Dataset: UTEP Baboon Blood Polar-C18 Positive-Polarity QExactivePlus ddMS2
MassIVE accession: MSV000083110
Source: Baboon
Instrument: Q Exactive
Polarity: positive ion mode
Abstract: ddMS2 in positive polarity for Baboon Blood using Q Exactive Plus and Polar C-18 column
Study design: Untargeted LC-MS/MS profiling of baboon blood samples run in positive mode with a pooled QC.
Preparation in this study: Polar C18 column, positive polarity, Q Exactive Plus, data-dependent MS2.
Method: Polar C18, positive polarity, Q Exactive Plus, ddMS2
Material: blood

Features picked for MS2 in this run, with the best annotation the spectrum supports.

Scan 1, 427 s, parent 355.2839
{69.0700, 386} [C5H9+];{81.0699, 344} [C6H9+];{83.0855, 475} [C6H11+];{85.1012, 585} [C6H13+];{95.0855, 468} [C7H11+];{97.1012, 481} [C7H13+];{111.1169, 238} [C8H15+];{113.0961, 655} [C7H13O+];{299.2581, 449} [C18H35O3+ loss of C3H4O];{355.2842, 1000} [C21H39O4+ (precursor)]
ID: The ion is C21H39O4+. Estimated probability 1.00.

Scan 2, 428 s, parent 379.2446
{81.0699, 18} [C6H9+];{95.0856, 20} [C7H11+];{319.2244, 268} [C18H32NaO3+ loss of C2H4O2];{320.2277, 49};{343.2635, 24};{361.2737, 19};{379.2454, 1000} [C20H36NaO5+ (precursor)]
ID: Likely formula C20H36O5 ([M+Na]+, ion C20H36NaO5+). Estimated probability 0.96.
Ranked candidates for C20H36O5 [M+Na]+: 13-acetyloxy-12-hydroxyoctadec-9-enoic acid, CCCCCC(OC(C)=O)C(O)CC=CCCCCCCCC(=O)O: 7%; CCCCCCCCCCCCC(OC(C)=O)C1(O)C(O)C=CC1O: 5%; other: 88%

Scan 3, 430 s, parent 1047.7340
{86.0964, 123} [C5H12N+];{104.1069, 850} [C5H14NO+];{124.9997, 42} [C2H6O4P+];{184.0733, 1000} [C5H15NO4P+];{506.3604, 105} [C26H53NO6P+];{524.3710, 693};{525.3743, 140};{1047.7344, 80} [C52H109N2O14P2+ (precursor)]
ID: The ion is C52H109N2O14P2+. Estimated probability 0.99.

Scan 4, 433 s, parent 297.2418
{67.0544, 330} [C5H7+];{71.0856, 547} [C5H11+];{81.0700, 599} [C6H9+];{95.0856, 660} [C7H11+];{99.0805, 619} [C6H11O+ loss of C12H22O2];{109.1013, 411} [C8H13+ loss of C10H20O3];{147.1169, 383} [C11H15+ loss of C7H18O3];{256.2636, 517};{261.2214, 264} [C18H29O+ loss of 2 H2O];{279.2321, 1000} [C18H31O2+ loss of H2O]
ID: The ion is C18H33O3+. Estimated probability 1.00.

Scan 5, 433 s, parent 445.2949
{109.1012, 62} [C8H13+];{121.1012, 95} [C9H13+];{147.1169, 66} [C11H15+];{157.1012, 121} [C12H13+];{159.1168, 102} [C12H15+];{253.1951, 459} [C19H25+ loss of C8H16O5];{254.1985, 89};{271.2057, 1000} [C19H27O+ loss of C8H14O4];{272.2091, 175};{445.2942, 268} [C27H41O5+ (precursor)]
ID: The ion is C27H41O5+. Class: Steroids and steroid derivatives. Estimated probability 1.00.

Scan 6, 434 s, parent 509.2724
{62.0603, 43};{104.1071, 46};{291.1931, 99} [C16H28NaO3+];{351.2141, 114} [C18H32NaO5+ loss of C7H10O4];{367.3204, 115};{389.2297, 178} [C21H34NaO5+ loss of C4H8O4];{390.2334, 34};{449.2508, 446} [C23H38NaO7+ loss of C2H4O2];{450.2542, 94};{509.2720, 1000} [C25H42NaO9+ (precursor)]
ID: Likely formula C25H42O9 ([M+Na]+, ion C25H42NaO9+). Estimated probability 0.99.

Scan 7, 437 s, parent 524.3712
{60.0811, 45} [C3H10N+];{86.0965, 149} [C5H12N+];{104.1071, 810} [C5H14NO+];{124.9999, 47} [C2H6O4P+];{184.0735, 1000} [C5H15NO4P+];{506.3608, 72} [C26H53NO6P+ loss of H2O];{524.3718, 281} [C26H55NO7P+ (precursor)]
ID: Fragments are those of a lysophosphatidylcholine. Mass fits LPC 18:0, C26H54NO7P, as [M+H]+. The spectrum gives chain length, not branching or attachment site.

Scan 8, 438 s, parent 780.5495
{81.0699, 86} [C6H9+];{86.0964, 519} [C5H12N+];{95.0856, 88} [C7H11+];{146.9818, 1000} [C2H5NaO4P+];{184.0734, 934};{575.5034, 93};{597.4854, 309};{598.4886, 105};{721.4772, 235} [C39H71NaO8P+ loss of C3H9N];{780.5505, 284} [C42H80NNaO8P+ (precursor)]
ID: The ion is C42H80NNaO8P+. Estimated probability 0.99.

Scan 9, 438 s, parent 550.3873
{60.0810, 44} [C3H10N+];{86.0964, 154} [C5H12N+];{104.1070, 836} [C5H14NO+];{124.9999, 51} [C2H6O4P+];{184.0734, 1000} [C5H15NO4P+];{532.3765, 66} [C28H55NO6P+ loss of H2O];{550.3873, 274} [C28H57NO7P+ (precursor)]
ID: LPC 20:1, C28H56NO7P, [M+H]+; lysophosphatidylcholine by its class-specific fragments. The chain is known only by its carbons and double bonds.

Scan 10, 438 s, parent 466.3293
{84.0808, 83} [C5H10N+];{155.0105, 86} [C3H8O5P+];{294.3156, 1000} [C20H40N+ loss of C3H9O6P];{295.3190, 199};{312.3262, 456} [C20H42NO+ loss of C3H7O5P];{313.3295, 88};{392.2926, 70} [C20H43NO4P+ loss of C3H6O2];{448.3188, 229} [C23H47NO5P+ loss of H2O];{449.3220, 57};{466.3293, 474} [C23H49NO6P+ (precursor)]
ID: Likely formula C23H48NO6P ([M+H]+, ion C23H49NO6P+). Estimated probability 0.96.
Ranked candidates for C23H48NO6P [M+H]+: CCCCCCCCC=CCCCCCCCCNCCOP(=O)(O)OCC(O)CO (in silico): 9%; other: 91%

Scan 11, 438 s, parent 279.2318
{67.0544, 239} [C5H7+];{69.0700, 252} [C5H9+];{81.0699, 426} [C6H9+ loss of C12H22O2];{93.0699, 336} [C7H9+ loss of C11H22O2];{95.0855, 499} [C7H11+ loss of C11H20O2];{107.0856, 275} [C8H11+ loss of C10H20O2];{109.1012, 292} [C8H13+ loss of C10H18O2];{121.1012, 257} [C9H13+ loss of C9H18O2];{149.0234, 219};{279.2319, 1000} [C18H31O2+ (precursor)]
ID: The ion is C18H31O2+. Estimated probability 1.00.

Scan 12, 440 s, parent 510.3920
{86.0964, 98} [C5H12N+];{104.1070, 1000} [C5H14NO+];{105.1103, 43};{124.9999, 56} [C2H6O4P+];{184.0734, 148} [C5H15NO4P+];{510.3919, 242} [C26H57NO6P+ (precursor)]
ID: Lipid LPC O-18:0 (C26H56NO6P, [M+H]+), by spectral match. Branching and the place of the chain on the backbone are not determined.

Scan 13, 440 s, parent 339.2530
{69.0700, 521} [C5H9+];{81.0700, 427} [C6H9+];{83.0856, 470} [C6H11+];{93.0700, 306} [C7H9+];{95.0856, 543} [C7H11+];{109.1013, 299} [C8H13+];{111.0441, 554} [C6H7O2+];{121.1012, 334} [C9H13+];{251.2371, 1000};{279.2321, 386}
ID: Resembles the [M+H-H2O]+ spectrum of MG 16:1 (m/z 311.2581); the precursor differs by +CO. Ion formula C20H35O4+. The link is tentative.

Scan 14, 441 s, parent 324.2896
{57.0702, 1000} [C4H9+];{69.0700, 573} [C5H9+];{71.0856, 940} [C5H11+];{83.0855, 667} [C6H11+];{85.1012, 613} [C6H13+];{95.0856, 517} [C7H11+];{97.1012, 600} [C7H13+];{135.1169, 521} [C10H15+ loss of C10H23NO2];{247.2422, 837} [C18H31+ loss of C2H7NO2];{265.2527, 956} [C18H33O+ loss of C2H5NO]
ID: The ion is C20H38NO2+. Estimated probability 0.98.

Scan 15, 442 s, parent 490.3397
{59.0494, 512} [C3H7O+];{69.0336, 418} [C4H5O+];{89.0597, 265} [C4H9O2+];{95.0856, 298} [C7H11+];{117.0547, 433} [C5H9O3+];{129.0547, 547} [C6H9O3+];{159.0653, 1000} [C7H11O4+];{279.2320, 357} [C18H31O2+];{395.2794, 573} [C23H39O5+ loss of C2H9NO3];{411.3107, 290} [C24H43O5+ loss of CH5NO3]
ID: Likely formula C25H44O8 ([M+NH4]+, ion C25H48NO8+). Estimated probability 0.93.

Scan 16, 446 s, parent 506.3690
{69.0336, 506} [C4H5O+];{81.0336, 128} [C5H5O+];{83.0492, 177} [C5H7O+];{111.0441, 184} [C6H7O2+];{129.0546, 822} [C6H9O3+];{147.0652, 258} [C6H11O4+];{265.2527, 200} [C18H33O+];{411.3105, 1000} [C24H43O5+ loss of C2H9NO3];{412.3139, 216};{429.3212, 247} [C24H45O6+ loss of C2H7NO2]
ID: Likely formula C26H48O8 ([M+NH4]+, ion C26H52NO8+). Estimated probability 0.99.

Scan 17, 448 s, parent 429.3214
{69.0336, 686} [C4H5O+];{81.0336, 517} [C5H5O+];{83.0492, 314} [C5H7O+];{95.0856, 245} [C7H11+];{99.0441, 207} [C5H7O2+];{111.0442, 292} [C6H7O2+];{129.0547, 1000} [C6H9O3+];{147.0653, 243} [C6H11O4+];{265.2529, 239} [C18H33O+ loss of C6H12O5];{411.3108, 326} [C24H43O5+ loss of H2O]
ID: The ion is C24H45O6+. Estimated probability 1.00.

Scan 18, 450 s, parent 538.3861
{60.0811, 48} [C3H10N+];{86.0964, 148} [C5H12N+];{104.1070, 852} [C5H14NO+];{124.9999, 54} [C2H6O4P+];{184.0734, 1000} [C5H15NO4P+];{381.2611, 51};{419.2767, 69};{479.2981, 191};{520.3765, 62} [C27H55NO6P+ loss of H2O];{538.3870, 254} [C27H57NO7P+ (precursor)]
ID: Level 3: LPC 19:0 | C27H56NO7P | [M+H]+. The spectrum gives chain length, not branching or attachment site.

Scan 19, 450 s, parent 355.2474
{67.0544, 201} [C5H7+];{81.0700, 407} [C6H9+];{95.0856, 377} [C7H11+];{109.1013, 239} [C8H13+];{111.0441, 306} [C6H7O2+];{123.1169, 205} [C9H15+];{217.1953, 409} [C16H25+ loss of C4H10O5];{277.2164, 1000} [C18H29O2+ loss of C2H6O3];{295.2272, 251} [C18H31O3+ loss of C2H4O2];{308.9003, 192}
ID: The ion is C20H35O5+. Estimated probability 1.00.

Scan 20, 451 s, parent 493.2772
{89.0596, 17} [C4H9O2+];{159.0653, 20} [C7H11O4+];{295.2268, 16} [C18H31O3+ loss of C7H11NaO5];{335.2194, 309} [C18H32NaO4+ loss of C7H10O4];{336.2227, 50};{433.2561, 339} [C23H38NaO6+ loss of C2H4O2];{434.2594, 76};{493.2773, 1000} [C25H42NaO8+ (precursor)]
ID: Likely formula C25H42O8 ([M+Na]+, ion C25H42NaO8+). Estimated probability 0.99.
